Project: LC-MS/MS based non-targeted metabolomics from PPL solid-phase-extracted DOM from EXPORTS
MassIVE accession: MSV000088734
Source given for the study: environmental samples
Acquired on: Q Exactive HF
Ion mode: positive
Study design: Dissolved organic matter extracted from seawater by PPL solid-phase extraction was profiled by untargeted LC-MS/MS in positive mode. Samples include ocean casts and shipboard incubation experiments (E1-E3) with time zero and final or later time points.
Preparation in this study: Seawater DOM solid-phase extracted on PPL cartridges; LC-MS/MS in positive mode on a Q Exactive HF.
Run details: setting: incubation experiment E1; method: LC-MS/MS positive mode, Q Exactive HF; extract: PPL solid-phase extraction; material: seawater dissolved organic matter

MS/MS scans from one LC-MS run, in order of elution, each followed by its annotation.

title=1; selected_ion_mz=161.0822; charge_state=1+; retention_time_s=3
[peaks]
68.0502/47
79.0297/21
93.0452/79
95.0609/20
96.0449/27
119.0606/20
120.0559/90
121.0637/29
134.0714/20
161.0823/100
Ion formula C8H9N4+; adduct and structure open. (p = 1.00).
Fragment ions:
  68.0502 = C4H6N+
  79.0297 = C4H3N2+
  93.0452 = C5H5N2+
  95.0609 = C5H7N2+
  119.0606 = C7H7N2+
  120.0559 = C6H6N3+
  121.0637 = C6H7N3+•
  134.0714 = C7H8N3+
  161.0823 = C8H9N4+ (precursor)

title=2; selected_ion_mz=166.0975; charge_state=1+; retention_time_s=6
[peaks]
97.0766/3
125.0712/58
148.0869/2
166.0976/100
Ion formula C8H12N3O+; adduct and structure open. (p = 0.99).
Fragment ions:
  97.0766 = C5H9N2+
  125.0712 = C6H9N2O+
  148.0869 = C8H10N3+
  166.0976 = C8H12N3O+ (precursor)

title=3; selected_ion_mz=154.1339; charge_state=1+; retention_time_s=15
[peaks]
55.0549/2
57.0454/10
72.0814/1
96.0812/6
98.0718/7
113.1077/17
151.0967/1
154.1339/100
Ion formula C8H16N3+; adduct and structure open. (p = 1.00).
Fragment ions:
  55.0549 = C4H7+
  57.0454 = C2H5N2+
  72.0814 = C4H10N+
  96.0812 = C6H10N+
  98.0718 = C4H8N3+
  113.1077 = C6H13N2+
  154.1339 = C8H16N3+ (precursor)

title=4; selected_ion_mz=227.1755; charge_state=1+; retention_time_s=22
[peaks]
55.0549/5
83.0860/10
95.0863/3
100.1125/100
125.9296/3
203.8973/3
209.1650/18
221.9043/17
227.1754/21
Ion formula C12H23N2O2+; adduct and structure open. (p = 0.99).
Fragment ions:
  55.0549 = C4H7+
  83.0860 = C6H11+
  100.1125 = C6H14N+
  209.1650 = C12H21N2O+
  227.1754 = C12H23N2O2+ (precursor)

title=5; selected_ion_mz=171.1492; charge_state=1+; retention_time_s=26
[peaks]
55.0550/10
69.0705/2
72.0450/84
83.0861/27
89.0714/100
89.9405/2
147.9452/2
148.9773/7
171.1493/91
Ion C9H19N2O+, likely [M+H]+ of C9H18N2O; structure open. (p = 0.90).
Fragment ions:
  55.0550 = C4H7+
  72.0450 = C3H6NO+
  83.0861 = C6H11+
  89.0714 = C3H9N2O+
  171.1493 = C9H19N2O+ (precursor)
Possible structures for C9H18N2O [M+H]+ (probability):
  3-Cyclohexyl-1,1-dimethylurea, CN(C)C(=O)NC1CCCCC1 (0.14)
  not listed (0.86)

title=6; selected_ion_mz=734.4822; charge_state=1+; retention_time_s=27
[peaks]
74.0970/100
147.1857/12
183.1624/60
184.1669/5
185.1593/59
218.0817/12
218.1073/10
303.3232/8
No confident match or formula.

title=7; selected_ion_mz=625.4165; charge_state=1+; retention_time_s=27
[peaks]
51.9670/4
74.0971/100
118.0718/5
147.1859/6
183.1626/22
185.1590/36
No annotation.

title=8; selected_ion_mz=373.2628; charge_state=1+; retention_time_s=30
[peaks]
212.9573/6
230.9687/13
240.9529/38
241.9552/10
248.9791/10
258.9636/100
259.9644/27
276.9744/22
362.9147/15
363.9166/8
Not annotated.

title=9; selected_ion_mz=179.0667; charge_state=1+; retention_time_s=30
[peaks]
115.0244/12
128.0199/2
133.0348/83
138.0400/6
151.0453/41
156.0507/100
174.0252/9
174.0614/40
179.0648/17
No confident match or formula.

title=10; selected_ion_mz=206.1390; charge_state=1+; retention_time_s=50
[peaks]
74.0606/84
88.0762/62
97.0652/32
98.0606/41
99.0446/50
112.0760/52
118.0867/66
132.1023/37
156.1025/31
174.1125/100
Ion formula C9H20NO4+; adduct and structure open. (p = 1.00).
Fragment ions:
  74.0606 = C3H8NO+
  88.0762 = C4H10NO+
  97.0652 = C6H9O+
  98.0606 = C5H8NO+
  99.0446 = C5H7O2+
  112.0760 = C6H10NO+
  118.0867 = C5H12NO2+
  132.1023 = C6H14NO2+
  156.1025 = C8H14NO2+
  174.1125 = C8H16NO3+

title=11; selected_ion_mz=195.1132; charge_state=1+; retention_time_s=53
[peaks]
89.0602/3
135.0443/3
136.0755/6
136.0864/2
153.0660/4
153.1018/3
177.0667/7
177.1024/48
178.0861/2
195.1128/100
Ion formula C10H15N2O2+; adduct and structure open. (p = 1.00).
Fragment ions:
  135.0443 = C8H7O2+
  136.0755 = C8H10NO+
  153.0660 = C7H9N2O2+
  153.1018 = C8H13N2O+
  177.1024 = C10H13N2O+
  178.0861 = C10H12NO2+
  195.1128 = C10H15N2O2+ (precursor)
Possible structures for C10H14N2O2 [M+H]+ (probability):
  Laccarin, CC(O)=C1C(O)=NC2C1=NCCC2C (0.11)
  not listed (0.89)

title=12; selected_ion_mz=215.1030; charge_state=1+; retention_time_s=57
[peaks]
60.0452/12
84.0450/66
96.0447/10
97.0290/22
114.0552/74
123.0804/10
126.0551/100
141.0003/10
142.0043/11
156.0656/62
Ion formula C9H15N2O4+; adduct and structure open. (p = 0.99).
Fragment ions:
  60.0452 = C2H6NO+
  84.0450 = C4H6NO+
  96.0447 = C5H6NO+
  97.0290 = C5H5O2+
  114.0552 = C5H8NO2+
  123.0804 = C8H11O+
  126.0551 = C6H8NO2+
  156.0656 = C7H10NO3+
